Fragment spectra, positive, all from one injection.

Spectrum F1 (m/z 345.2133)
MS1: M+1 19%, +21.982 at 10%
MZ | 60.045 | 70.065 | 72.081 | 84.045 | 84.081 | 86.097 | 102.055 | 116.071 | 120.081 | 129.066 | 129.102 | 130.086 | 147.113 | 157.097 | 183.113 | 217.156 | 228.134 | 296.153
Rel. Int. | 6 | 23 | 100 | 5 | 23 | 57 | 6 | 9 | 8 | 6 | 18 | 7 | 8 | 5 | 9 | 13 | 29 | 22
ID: C15H29N4O5+; most likely C15H28N4O5 as [M+H]+. No structure assigned. Class: Polypeptides. Estimated probability 0.98. It comes off at 298 s. Energy setting: 30.
Peak assignments: 60.045: C2H6NO+; 70.065: C4H8N+; 72.081: C4H10N+; 84.045: C4H6NO+; 84.081: C5H10N+; 86.097: C5H12N+; 102.055: C4H8NO2+; 116.071: C5H10NO2+; 120.081: C8H10N+; 129.066: C5H9N2O2+; 129.102: C6H13N2O+; 130.086: C6H12NO2+; 147.113: C6H15N2O2+; 157.097: C7H13N2O2+; 183.113: C9H15N2O2+; 217.156: C10H21N2O3+; 228.134: C10H18N3O3+

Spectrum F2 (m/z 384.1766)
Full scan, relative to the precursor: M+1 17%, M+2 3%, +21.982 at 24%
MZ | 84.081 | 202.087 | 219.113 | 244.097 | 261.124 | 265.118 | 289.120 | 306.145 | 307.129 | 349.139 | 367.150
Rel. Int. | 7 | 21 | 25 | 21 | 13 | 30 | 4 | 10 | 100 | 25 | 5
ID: Composition C17H26N3O7+; not identified further. Estimated probability 0.94. It comes off at 300 s. Energy setting: 30.
Peak assignments: 84.081: C5H10N+; 202.087: C12H12NO2+; 219.113: C12H15N2O2+; 244.097: C14H14NO3+; 261.124: C14H17N2O3+; 265.118: C13H17N2O4+; 289.120: C15H17N2O4+; 306.145: C15H20N3O4+; 307.129: C15H19N2O5+; 349.139: C17H21N2O6+; 367.150: C17H23N2O7+

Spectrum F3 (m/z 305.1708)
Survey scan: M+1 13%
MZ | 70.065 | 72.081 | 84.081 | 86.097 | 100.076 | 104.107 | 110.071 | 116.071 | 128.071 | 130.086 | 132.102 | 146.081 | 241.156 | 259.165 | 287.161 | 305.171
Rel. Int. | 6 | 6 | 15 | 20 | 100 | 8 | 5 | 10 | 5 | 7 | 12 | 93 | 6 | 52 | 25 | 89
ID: C13H25N2O6+; most likely C13H24N2O6 as [M+H]+. No structure assigned. Class: Carboxylic acids and derivatives. Estimated probability 0.98. It comes off at 297 s. Energy setting: 30.
Chance of each structure for C13H24N2O6 [M+H]+: CCC(C)C(NC(=O)C(NC(C)C(=O)O)C(C)O)C(=O)O (in silico): 0.05; CCC(C)C(NC(=O)C(C)NC(C(=O)O)C(C)O)C(=O)O (in silico): 0.05; other: 0.90
Peak assignments: 70.065: C4H8N+; 72.081: C4H10N+; 84.081: C5H10N+; 86.097: C5H12N+; 100.076: C5H10NO+; 104.107: C5H14NO+; 116.071: C5H10NO2+; 128.071: C6H10NO2+; 130.086: C6H12NO2+; 132.102: C6H14NO2+; 146.081: C6H12NO3+; 259.165: C12H23N2O4+; 287.161: C13H23N2O5+; 305.171: C13H25N2O6+ precursor

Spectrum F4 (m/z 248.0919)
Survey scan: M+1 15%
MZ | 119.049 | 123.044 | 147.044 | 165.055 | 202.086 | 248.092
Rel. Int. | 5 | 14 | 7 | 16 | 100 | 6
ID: C13H14NO4+; most likely C13H13NO4 as [M+H]+. No structure assigned. Class: Carboxylic acids and derivatives. Estimated probability 0.92. It comes off at 298 s. Energy setting: 30.
Chance of each structure for C13H13NO4 [M+H]+: 2-(but-2-ynoylamino)-3-(4-hydroxyphenyl)propanoic acid, CC#CC(=O)NC(Cc1ccc(O)cc1)C(=O)O: 0.30; other: 0.70
Peak assignments: 119.049: C8H7O+; 123.044: C7H7O2+; 147.044: C9H7O2+; 165.055: C9H9O3+; 202.086: C12H12NO2+; 248.092: C13H14NO4+ precursor

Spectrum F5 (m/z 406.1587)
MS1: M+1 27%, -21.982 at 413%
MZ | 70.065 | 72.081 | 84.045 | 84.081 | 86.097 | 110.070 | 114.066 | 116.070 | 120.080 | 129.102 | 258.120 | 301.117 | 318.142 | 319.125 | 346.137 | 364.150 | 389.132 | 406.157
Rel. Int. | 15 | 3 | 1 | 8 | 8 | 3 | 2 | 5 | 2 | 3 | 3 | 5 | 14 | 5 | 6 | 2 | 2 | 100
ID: Composition C17H25N3NaO7+; not identified further. Class: Carboxylic acids and derivatives. This ion alone may not settle the call. Estimated probability 0.92. It comes off at 300 s. Energy setting: 30.
Peak assignments: 70.065: C4H8N+; 72.081: C4H10N+; 84.045: C4H6NO+; 84.081: C5H10N+; 86.097: C5H12N+; 114.066: C4H8N3O+; 116.070: C5H10NO2+; 120.080: C8H10N+; 129.102: C6H13N2O+; 301.117: C14H18N2NaO4+; 318.142: C13H22N2O7+•; 346.137: C15H21N3NaO5+; 389.132: C17H22N2NaO7+; 406.157: C17H25N3NaO7+ precursor

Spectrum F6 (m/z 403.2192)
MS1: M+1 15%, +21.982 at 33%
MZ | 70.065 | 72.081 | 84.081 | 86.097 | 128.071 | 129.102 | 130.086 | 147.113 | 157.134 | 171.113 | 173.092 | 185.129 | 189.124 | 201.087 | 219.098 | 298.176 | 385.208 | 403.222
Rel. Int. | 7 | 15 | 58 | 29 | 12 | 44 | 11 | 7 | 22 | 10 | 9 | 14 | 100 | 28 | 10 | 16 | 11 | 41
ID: C17H31N4O7+; most likely C17H30N4O7 as [M+H]+. No structure assigned. Class: Carboxylic acids and derivatives. Estimated probability 0.99. It comes off at 300 s. Energy setting: 30.
Peak assignments: 70.065: C4H8N+; 72.081: C4H10N+; 84.081: C5H10N+; 86.097: C5H12N+; 128.071: C6H10NO2+; 129.102: C6H13N2O+; 130.086: C6H12NO2+; 147.113: C6H15N2O2+; 157.134: C8H17N2O+; 171.113: C8H15N2O2+; 173.092: C7H13N2O3+; 185.129: C9H17N2O2+; 189.124: C8H17N2O3+; 201.087: C8H13N2O4+; 219.098: C8H15N2O5+; 298.176: C14H24N3O4+; 385.208: C17H29N4O6+; 403.222: C17H31N4O7+ precursor

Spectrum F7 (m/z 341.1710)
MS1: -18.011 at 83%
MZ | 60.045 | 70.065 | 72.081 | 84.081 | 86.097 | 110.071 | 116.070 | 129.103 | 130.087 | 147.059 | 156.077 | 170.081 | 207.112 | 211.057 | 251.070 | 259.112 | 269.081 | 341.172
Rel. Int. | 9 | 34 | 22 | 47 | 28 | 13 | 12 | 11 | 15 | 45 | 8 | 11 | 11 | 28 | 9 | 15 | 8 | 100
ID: Composition C16H25N2O6+; not identified further. This ion alone may not settle the call. Estimated probability 0.90. It comes off at 300 s. Energy setting: 30.
Peak assignments: 60.045: C2H6NO+; 70.065: C4H8N+; 72.081: C4H10N+; 84.081: C5H10N+; 86.097: C5H12N+; 116.070: C5H10NO2+; 129.103: C6H13N2O+; 130.087: C6H12NO2+; 170.081: C8H12NO3+; 207.112: C11H15N2O2+; 341.172: C16H25N2O6+ precursor

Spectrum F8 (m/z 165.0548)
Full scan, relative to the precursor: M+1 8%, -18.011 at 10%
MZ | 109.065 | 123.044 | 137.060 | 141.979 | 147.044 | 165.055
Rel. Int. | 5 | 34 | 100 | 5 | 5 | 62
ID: Composition C9H9O3+; not identified further. Estimated probability 1.00. It comes off at 297 s. Energy setting: 30.
Peak assignments: 109.065: C7H9O+; 123.044: C7H7O2+; 137.060: C8H9O2+; 147.044: C9H7O2+; 165.055: C9H9O3+ precursor

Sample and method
Mass spectrometer: Thermo Q Exactive Orbitrap
Preparation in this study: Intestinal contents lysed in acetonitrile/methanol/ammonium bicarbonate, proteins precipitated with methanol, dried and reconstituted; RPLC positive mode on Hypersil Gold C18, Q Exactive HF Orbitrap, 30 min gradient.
Run type: pooled QC
This injection: chromatography: Reversed phase; Thermo Hypersil GOLD aQ (100 x 2.1mm,1.9um); material: Feces
Title: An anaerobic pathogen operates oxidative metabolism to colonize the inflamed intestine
